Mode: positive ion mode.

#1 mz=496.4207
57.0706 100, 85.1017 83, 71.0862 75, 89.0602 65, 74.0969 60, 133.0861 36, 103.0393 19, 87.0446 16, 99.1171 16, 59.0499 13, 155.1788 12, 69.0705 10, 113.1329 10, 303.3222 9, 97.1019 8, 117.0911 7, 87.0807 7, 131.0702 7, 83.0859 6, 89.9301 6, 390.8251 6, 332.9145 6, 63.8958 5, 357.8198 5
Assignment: Ion formula C26H58NO7+; adduct and structure open. Likely class: Organooxygen compounds. Confidence 0.98. Eluted at 10.6 min.
Fragment ions: 155.1788 = C11H23+ | 131.0702 = C6H11O3+ | 117.0911 = C6H13O2+ | 113.1329 = C8H17+ | 103.0393 = C4H7O3+ | 99.1171 = C7H15+ | 97.1019 = C7H13+ | 87.0807 = C5H11O+ | 87.0446 = C4H7O2+ | 85.1017 = C6H13+ | 83.0859 = C6H11+ | 71.0862 = C5H11+ | 69.0705 = C5H9+ | 59.0499 = C3H7O+ | 57.0706 = C4H9+

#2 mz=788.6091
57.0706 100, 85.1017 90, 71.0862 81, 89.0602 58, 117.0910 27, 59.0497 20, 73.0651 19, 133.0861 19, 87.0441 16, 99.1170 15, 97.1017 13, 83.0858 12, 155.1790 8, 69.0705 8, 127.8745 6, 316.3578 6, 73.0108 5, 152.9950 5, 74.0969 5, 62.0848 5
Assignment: C40H86NO13+; most likely C40H82O13 as [M+NH4]+. No structure assigned. Likely class: Organooxygen compounds. Confidence 0.95. Eluted at 10.7 min.
Chance of each structure for C40H82O13 [M+NH4]+: CCCCCCCCCCCCCCCCOCCOCCOCCOCCOCCOCCOCCOCCOCCOCCOCCOCCO, p=0.30 | something else, p=0.70
Fragment ions: 155.1790 = C11H23+ | 133.0861 = C6H13O3+ | 117.0910 = C6H13O2+ | 99.1170 = C7H15+ | 97.1017 = C7H13+ | 89.0602 = C4H9O2+ | 87.0441 = C4H7O2+ | 85.1017 = C6H13+ | 83.0858 = C6H11+ | 73.0651 = C4H9O+ | 71.0862 = C5H11+ | 69.0705 = C5H9+ | 59.0497 = C3H7O+ | 57.0706 = C4H9+

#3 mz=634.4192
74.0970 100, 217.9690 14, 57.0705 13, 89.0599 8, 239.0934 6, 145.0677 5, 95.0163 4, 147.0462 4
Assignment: Not annotated. Eluted at 10.7 min.

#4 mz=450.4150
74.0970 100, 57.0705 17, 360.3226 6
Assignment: Unknown. Eluted at 10.6 min.

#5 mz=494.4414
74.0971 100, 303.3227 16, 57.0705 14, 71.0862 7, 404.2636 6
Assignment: No annotation. Eluted at 10.8 min.

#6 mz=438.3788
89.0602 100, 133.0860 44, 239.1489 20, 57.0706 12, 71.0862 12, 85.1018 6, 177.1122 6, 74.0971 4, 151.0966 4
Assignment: C23H52NO6+; most likely C23H48O6 as [M+NH4]+. No structure assigned. Likely class: Organooxygen compounds. Confidence 0.97. Eluted at 10.6 min.
Chance of each structure for C23H48O6 [M+NH4]+: 2-[2-[2-[2-(2-tridecoxyethoxy)ethoxy]ethoxy]ethoxy]ethanol, CCCCCCCCCCCCCOCCOCCOCCOCCOCCO, p=0.30 | something else, p=0.70
Fragment ions: 239.1489 = C10H23O6+ loss of C13H29N | 151.0966 = C6H15O4+ | 85.1018 = C6H13+ | 71.0862 = C5H11+ | 57.0706 = C4H9+

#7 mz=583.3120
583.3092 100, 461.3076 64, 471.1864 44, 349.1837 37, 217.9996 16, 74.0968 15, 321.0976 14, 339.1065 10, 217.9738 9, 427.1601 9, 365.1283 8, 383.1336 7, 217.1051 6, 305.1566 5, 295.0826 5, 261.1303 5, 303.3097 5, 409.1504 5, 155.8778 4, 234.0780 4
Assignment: Unknown. Eluted at 10.7 min.

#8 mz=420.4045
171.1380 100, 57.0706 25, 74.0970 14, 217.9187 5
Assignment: No confident match or formula. Eluted at 10.8 min.

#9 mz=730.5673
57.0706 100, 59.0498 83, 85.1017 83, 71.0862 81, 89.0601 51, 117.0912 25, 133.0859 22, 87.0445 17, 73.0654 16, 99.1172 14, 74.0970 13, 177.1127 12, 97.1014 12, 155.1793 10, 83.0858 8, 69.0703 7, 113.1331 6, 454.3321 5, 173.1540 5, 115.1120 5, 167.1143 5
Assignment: C37H80NO12+; most likely C37H76O12 as [M+NH4]+. No structure assigned. Confidence 0.96. Eluted at 10.6 min.
Chance of each structure for C37H76O12 [M+NH4]+: CCCCCCCCCCCCOCC(C)OCC(C)OCC(C)OCCOCCOCCOCCOCCOCCOCCOCCO (in silico), p=0.12 | CCCCCCCCCCCCCCCOCCOCCOCCOCCOCCOCCOCCOCCOCCOCCOCCO, p=0.06 | something else, p=0.82
Fragment ions: 177.1127 = C8H17O4+ | 173.1540 = C10H21O2+ | 155.1793 = C11H23+ | 133.0859 = C6H13O3+ | 117.0912 = C6H13O2+ | 115.1120 = C7H15O+ | 113.1331 = C8H17+ | 99.1172 = C7H15+ | 97.1014 = C7H13+ | 89.0601 = C4H9O2+ | 87.0445 = C4H7O2+ | 85.1017 = C6H13+ | 83.0858 = C6H11+ | 73.0654 = C4H9O+ | 71.0862 = C5H11+ | 69.0703 = C5H9+ | 59.0498 = C3H7O+ | 57.0706 = C4H9+

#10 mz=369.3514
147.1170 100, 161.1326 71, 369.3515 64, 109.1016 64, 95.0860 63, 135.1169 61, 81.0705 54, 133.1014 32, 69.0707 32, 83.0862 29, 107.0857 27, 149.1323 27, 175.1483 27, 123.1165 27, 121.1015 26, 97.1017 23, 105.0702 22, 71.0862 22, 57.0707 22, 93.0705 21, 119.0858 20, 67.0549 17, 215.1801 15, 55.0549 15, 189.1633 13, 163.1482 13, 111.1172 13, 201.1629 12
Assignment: Ion formula C27H45+; adduct and structure open. Likely class: Steroids and steroid derivatives. Confidence 1.00. Eluted at 10.6 min.
Fragment ions: 369.3515 = C27H45+ (precursor) | 215.1801 = C16H23+ loss of C11H22 | 189.1633 = C14H21+ loss of C13H24 | 175.1483 = C13H19+ loss of C14H26 | 163.1482 = C12H19+ | 161.1326 = C12H17+ | 149.1323 = C11H17+ | 147.1170 = C11H15+ | 135.1169 = C10H15+ | 133.1014 = C10H13+ | 123.1165 = C9H15+ | 121.1015 = C9H13+ | 119.0858 = C9H11+ | 111.1172 = C8H15+ | 109.1016 = C8H13+ | 107.0857 = C8H11+ | 105.0702 = C8H9+ | 97.1017 = C7H13+ | 95.0860 = C7H11+ | 93.0705 = C7H9+ | 83.0862 = C6H11+ | 81.0705 = C6H9+ | 71.0862 = C5H11+ | 69.0707 = C5H9+ | 67.0549 = C5H7+ | 57.0707 = C4H9+ | 55.0549 = C4H7+

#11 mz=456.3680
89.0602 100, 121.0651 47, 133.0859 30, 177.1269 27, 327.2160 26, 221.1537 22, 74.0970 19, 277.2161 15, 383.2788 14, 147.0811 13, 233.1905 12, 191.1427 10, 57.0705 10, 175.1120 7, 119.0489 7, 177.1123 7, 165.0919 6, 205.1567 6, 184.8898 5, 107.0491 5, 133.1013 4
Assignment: C26H50NO5+; most likely C26H46O5 as [M+NH4]+. No structure assigned. Confidence 0.95. Eluted at 10.7 min.
Fragment ions: 383.2788 = C22H39O5+ loss of C4H11N | 327.2160 = C18H31O5+ loss of C8H19N | 233.1905 = C16H25O+ | 221.1537 = C14H21O2+ | 191.1427 = C13H19O+ | 177.1269 = C12H17O+ | 175.1120 = C12H15O+ | 165.0919 = C10H13O2+ | 147.0811 = C10H11O+ | 133.1013 = C10H13+ | 121.0651 = C8H9O+ | 119.0489 = C8H7O+ | 107.0491 = C7H7O+ | 57.0705 = C4H9+

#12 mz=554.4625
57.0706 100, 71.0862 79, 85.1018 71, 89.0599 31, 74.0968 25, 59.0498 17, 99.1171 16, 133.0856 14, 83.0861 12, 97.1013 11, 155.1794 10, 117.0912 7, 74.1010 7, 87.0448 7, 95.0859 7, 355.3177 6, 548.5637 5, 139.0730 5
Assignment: Ion formula C29H64NO8+; adduct and structure open. Likely class: Organooxygen compounds. Confidence 0.99. Eluted at 10.8 min.
Fragment ions: 155.1794 = C11H23+ | 117.0912 = C6H13O2+ | 99.1171 = C7H15+ | 97.1013 = C7H13+ | 95.0859 = C7H11+ | 87.0448 = C4H7O2+ | 85.1018 = C6H13+ | 83.0861 = C6H11+ | 71.0862 = C5H11+ | 59.0498 = C3H7O+ | 57.0706 = C4H9+

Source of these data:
Source given for the study: environmental samples
Instrument: Q Exactive HF
Preparation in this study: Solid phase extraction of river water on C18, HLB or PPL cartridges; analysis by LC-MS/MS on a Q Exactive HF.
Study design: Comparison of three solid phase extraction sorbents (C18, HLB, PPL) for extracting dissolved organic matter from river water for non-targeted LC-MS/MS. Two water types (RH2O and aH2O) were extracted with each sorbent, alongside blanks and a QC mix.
Material: river water dissolved organic matter
Extract: PPL solid phase extraction
Project: Optimization of Solid Phase Extraction for non-targeted LC-MS/MS analysis of river dissolved organic matter
